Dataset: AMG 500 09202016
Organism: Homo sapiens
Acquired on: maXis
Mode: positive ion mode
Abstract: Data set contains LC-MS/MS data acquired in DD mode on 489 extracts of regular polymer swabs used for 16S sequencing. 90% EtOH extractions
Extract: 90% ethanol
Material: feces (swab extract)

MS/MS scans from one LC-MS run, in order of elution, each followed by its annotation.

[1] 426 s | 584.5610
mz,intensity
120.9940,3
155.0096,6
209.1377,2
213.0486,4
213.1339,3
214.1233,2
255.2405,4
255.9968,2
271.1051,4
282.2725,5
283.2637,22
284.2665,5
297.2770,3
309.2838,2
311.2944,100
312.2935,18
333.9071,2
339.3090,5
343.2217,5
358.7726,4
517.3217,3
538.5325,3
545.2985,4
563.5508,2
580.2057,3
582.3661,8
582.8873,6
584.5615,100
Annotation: Ion formula C36H74NO4+; adduct and structure open. Confidence 0.91.
Peak assignments: m/z 283.2637 C18H35O2+; m/z 311.2944 C20H39O2+; m/z 584.5615 C36H74NO4+ precursor

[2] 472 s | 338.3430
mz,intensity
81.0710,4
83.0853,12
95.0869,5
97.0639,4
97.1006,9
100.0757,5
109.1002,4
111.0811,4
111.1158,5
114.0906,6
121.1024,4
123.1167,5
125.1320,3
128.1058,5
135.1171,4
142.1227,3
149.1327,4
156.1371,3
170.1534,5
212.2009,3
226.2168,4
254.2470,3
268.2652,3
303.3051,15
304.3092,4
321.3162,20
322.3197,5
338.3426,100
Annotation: C22H44NO+; most likely C22H43NO as [M+H]+. No structure assigned. Confidence 0.97.
Peak assignments: m/z 83.0853 C6H11+; m/z 97.0639 C6H9O+; m/z 97.1006 C7H13+; m/z 100.0757 C5H10NO+; m/z 109.1002 C8H13+; m/z 111.0811 C7H11O+; m/z 111.1158 C8H15+; m/z 114.0906 C6H12NO+; m/z 123.1167 C9H15+; m/z 125.1320 C9H17+; m/z 128.1058 C7H14NO+; m/z 135.1171 C10H15+; m/z 142.1227 C8H16NO+; m/z 149.1327 C11H17+; m/z 156.1371 C9H18NO+; m/z 170.1534 C10H20NO+; m/z 212.2009 C13H26NO+; m/z 226.2168 C14H28NO+; m/z 254.2470 C16H32NO+; m/z 303.3051 C22H39+; m/z 321.3162 C22H41O+; m/z 338.3426 C22H44NO+ precursor

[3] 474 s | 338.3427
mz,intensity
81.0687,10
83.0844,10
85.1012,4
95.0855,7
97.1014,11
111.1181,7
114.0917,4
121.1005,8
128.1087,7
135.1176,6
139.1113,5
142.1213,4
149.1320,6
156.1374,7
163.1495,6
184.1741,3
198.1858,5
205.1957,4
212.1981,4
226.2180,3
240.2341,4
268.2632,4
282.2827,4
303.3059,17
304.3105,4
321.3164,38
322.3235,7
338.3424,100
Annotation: C22H44NO+; most likely C22H43NO as [M+H]+. No structure assigned. Confidence 0.97.
Peak assignments: m/z 81.0687 C6H9+; m/z 83.0844 C6H11+; m/z 85.1012 C6H13+; m/z 95.0855 C7H11+; m/z 97.1014 C7H13+; m/z 114.0917 C6H12NO+; m/z 121.1005 C9H13+; m/z 135.1176 C10H15+; m/z 139.1113 C9H15O+; m/z 149.1320 C11H17+; m/z 156.1374 C9H18NO+; m/z 198.1858 C12H24NO+; m/z 268.2632 C17H34NO+; m/z 303.3059 C22H39+; m/z 321.3164 C22H41O+; m/z 338.3424 C22H44NO+ precursor

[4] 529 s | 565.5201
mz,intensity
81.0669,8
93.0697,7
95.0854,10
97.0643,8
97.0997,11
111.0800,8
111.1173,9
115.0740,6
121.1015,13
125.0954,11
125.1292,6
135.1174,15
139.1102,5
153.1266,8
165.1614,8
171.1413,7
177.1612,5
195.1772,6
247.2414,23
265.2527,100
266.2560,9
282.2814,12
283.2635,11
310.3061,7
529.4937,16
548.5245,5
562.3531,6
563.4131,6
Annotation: Ion formula C36H69O4+; adduct and structure open. Confidence 1.00.
Peak assignments: m/z 93.0697 C7H9+; m/z 95.0854 C7H11+; m/z 97.0643 C6H9O+; m/z 111.0800 C7H11O+; m/z 111.1173 C8H15+; m/z 121.1015 C9H13+; m/z 125.0954 C8H13O+; m/z 135.1174 C10H15+; m/z 153.1266 C10H17O+; m/z 247.2414 C18H31+; m/z 265.2527 C18H33O+; m/z 283.2635 C18H35O2+; m/z 529.4937 C36H65O2+

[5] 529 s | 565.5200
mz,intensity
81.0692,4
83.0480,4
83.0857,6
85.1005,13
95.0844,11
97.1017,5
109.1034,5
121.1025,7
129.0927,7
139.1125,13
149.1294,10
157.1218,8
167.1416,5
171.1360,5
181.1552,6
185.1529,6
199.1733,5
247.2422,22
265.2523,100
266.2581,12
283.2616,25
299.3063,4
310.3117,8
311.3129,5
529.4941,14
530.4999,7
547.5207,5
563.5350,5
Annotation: Ion formula C36H69O4+; adduct and structure open. Confidence 1.00.
Peak assignments: m/z 83.0480 C5H7O+; m/z 83.0857 C6H11+; m/z 85.1005 C6H13+; m/z 95.0844 C7H11+; m/z 97.1017 C7H13+; m/z 139.1125 C9H15O+; m/z 157.1218 C9H17O2+; m/z 185.1529 C11H21O2+; m/z 247.2422 C18H31+; m/z 265.2523 C18H33O+; m/z 283.2616 C18H35O2+; m/z 529.4941 C36H65O2+

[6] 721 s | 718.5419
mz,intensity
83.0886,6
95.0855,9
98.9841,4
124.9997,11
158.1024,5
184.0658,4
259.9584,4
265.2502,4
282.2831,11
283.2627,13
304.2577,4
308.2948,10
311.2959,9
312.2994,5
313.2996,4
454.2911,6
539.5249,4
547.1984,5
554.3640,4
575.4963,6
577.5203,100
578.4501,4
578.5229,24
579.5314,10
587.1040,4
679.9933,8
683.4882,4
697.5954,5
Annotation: Fragments are those of a phosphatidylethanolamine. Mass fits PE 34:1, C39H76NO8P, as [M+H]+.
Peak assignments: m/z 95.0855 C7H11+; m/z 98.9841 H4O4P+; m/z 283.2627 C18H35O2+; m/z 308.2948 C20H38NO+; m/z 311.2959 C20H39O2+; m/z 454.2911 C21H45NO7P+; m/z 577.5203 C37H69O4+; m/z 578.4501 C31H65NO6P+; m/z 579.5314 C37H71O4+
